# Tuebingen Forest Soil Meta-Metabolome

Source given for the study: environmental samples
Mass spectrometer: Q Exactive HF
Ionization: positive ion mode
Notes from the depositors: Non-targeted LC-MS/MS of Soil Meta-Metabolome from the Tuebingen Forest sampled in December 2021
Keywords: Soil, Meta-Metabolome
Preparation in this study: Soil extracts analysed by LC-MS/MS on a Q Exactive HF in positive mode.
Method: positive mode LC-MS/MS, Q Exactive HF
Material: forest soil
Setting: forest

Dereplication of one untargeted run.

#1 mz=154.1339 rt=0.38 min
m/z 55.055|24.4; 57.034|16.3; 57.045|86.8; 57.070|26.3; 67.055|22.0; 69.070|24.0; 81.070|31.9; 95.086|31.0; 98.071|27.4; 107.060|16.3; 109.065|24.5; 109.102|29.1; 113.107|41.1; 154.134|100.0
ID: The ion is C8H16N3+. (p = 0.99).
Peaks:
- m/z 154.134 C8H16N3+ (precursor)
- m/z 113.107 C6H13N2+ loss of C2H3N
- m/z 98.071 C4H8N3+ loss of C4H8
- m/z 95.086 C7H11+ loss of CH5N3
- m/z 81.070 C6H9+ loss of C2H7N3
- m/z 69.070 C5H9+ loss of C3H7N3
- m/z 67.055 C5H7+ loss of C3H9N3
- m/z 57.070 C4H9+ loss of C4H7N3
- m/z 57.045 C2H5N2+ loss of C6H11N
- m/z 55.055 C4H7+ loss of C4H9N3

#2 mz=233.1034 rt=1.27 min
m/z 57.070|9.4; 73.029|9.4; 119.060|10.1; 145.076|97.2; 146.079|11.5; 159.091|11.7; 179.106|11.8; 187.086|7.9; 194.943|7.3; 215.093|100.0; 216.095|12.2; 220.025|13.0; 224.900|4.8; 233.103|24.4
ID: C11H13N4O2+; most likely C11H12N4O2 as [M+H]+. No structure assigned. (p = 0.98).
Peaks:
- m/z 233.103 C11H13N4O2+ (precursor)
- m/z 215.093 C11H11N4O+ loss of H2O
- m/z 179.106 C9H13N3O+•
- m/z 145.076 C9H9N2+ loss of C2H4N2O2
- m/z 119.060 C7H7N2+
- m/z 73.029 C3H5O2+
- m/z 57.070 C4H9+
Candidates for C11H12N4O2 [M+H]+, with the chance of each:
- 3-[1-(4-aminophenyl)triazol-4-yl]propanoic acid, Nc1ccc(-n2cc(CCC(=O)O)nn2)cc1: 0.11
- other: 0.89

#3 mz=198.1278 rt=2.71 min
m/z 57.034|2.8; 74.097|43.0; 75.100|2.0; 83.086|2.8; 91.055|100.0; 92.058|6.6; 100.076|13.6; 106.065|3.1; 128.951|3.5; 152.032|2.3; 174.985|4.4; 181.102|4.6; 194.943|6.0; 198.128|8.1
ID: The ion is C14H16N+. (p = 1.00).
Peaks:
- m/z 198.128 C14H16N+ (precursor)
- m/z 181.102 C14H13+ loss of NH3
- m/z 91.055 C7H7+

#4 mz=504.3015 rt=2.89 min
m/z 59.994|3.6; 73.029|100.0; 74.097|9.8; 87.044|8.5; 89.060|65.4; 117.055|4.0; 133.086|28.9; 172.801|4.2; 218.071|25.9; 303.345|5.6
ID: C21H46NO12+; most likely C21H42O12 as [M+NH4]+. No structure assigned. Likely class: Carboxylic acids and derivatives. (p = 0.91).
Peaks:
- m/z 133.086 C6H13O3+
- m/z 117.055 C5H9O3+
- m/z 89.060 C4H9O2+
- m/z 87.044 C4H7O2+
- m/z 73.029 C3H5O2+

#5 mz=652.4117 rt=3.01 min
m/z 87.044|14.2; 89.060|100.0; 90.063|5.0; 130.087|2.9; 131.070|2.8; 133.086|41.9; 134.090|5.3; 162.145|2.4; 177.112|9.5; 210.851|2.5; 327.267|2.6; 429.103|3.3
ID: C28H58O15, [M+NH4]+: HO-PEG14-OH or an isomer (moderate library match). OCCOCCOCCOCCOCCOCCOCCOCCOCCOCCOCCOCCOCCOCCO.
Peaks:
- m/z 133.086 C6H13O3+
- m/z 131.070 C6H11O3+
- m/z 89.060 C4H9O2+
- m/z 87.044 C4H7O2+

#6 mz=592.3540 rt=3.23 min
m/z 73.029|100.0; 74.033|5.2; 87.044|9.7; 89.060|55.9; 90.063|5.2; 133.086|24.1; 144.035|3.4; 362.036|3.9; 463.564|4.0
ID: C25H54NO14+; most likely C25H50O14 as [M+NH4]+. No structure assigned. Likely class: Carboxylic acids and derivatives. (p = 0.96).
Peaks:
- m/z 133.086 C6H13O3+
- m/z 89.060 C4H9O2+
- m/z 87.044 C4H7O2+
- m/z 73.029 C3H5O2+
Candidates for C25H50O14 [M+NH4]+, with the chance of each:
- O=COCCOCCOCCOCCOCCOCCOCCOCCOCCOCCOCCOCCO (in silico): 0.19
- COC(=O)COCCOCCOCCOCCOCCOCCOCCOCCOCCOCCOCCO: 0.05
- O=C(O)CCOCCOCCOCCOCCOCCOCCOCCOCCOCCOCCOCCO: 0.04
- other: 0.72

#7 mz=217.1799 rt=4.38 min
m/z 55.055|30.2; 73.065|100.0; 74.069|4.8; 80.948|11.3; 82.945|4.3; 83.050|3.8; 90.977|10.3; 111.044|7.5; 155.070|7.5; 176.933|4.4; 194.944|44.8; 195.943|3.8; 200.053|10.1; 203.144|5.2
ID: The ion is C12H25O3+. (p = 0.98).
Peaks:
- m/z 73.065 C4H9O+
- m/z 55.055 C4H7+

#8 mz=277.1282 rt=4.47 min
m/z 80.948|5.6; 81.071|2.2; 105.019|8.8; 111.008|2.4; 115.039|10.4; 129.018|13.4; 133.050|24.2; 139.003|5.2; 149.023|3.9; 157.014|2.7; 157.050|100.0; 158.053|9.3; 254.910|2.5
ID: C12H20O7, seen as [M+H]+; assigned to Triethyl citrate, CCOC(=O)CC(O)(CC(=O)OCC)C(=O)OCC. Likely class: Carboxylic acids and derivatives. (p = 0.93).
Peaks:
- m/z 157.050 C7H9O4+
- m/z 133.050 C5H9O4+
- m/z 129.018 C5H5O4+
- m/z 115.039 C5H7O3+
- m/z 105.019 C3H5O4+
Candidates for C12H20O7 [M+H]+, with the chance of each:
- Triethyl citrate, CCOC(=O)CC(O)(CC(=O)OCC)C(=O)OCC: 0.93
- other: 0.07
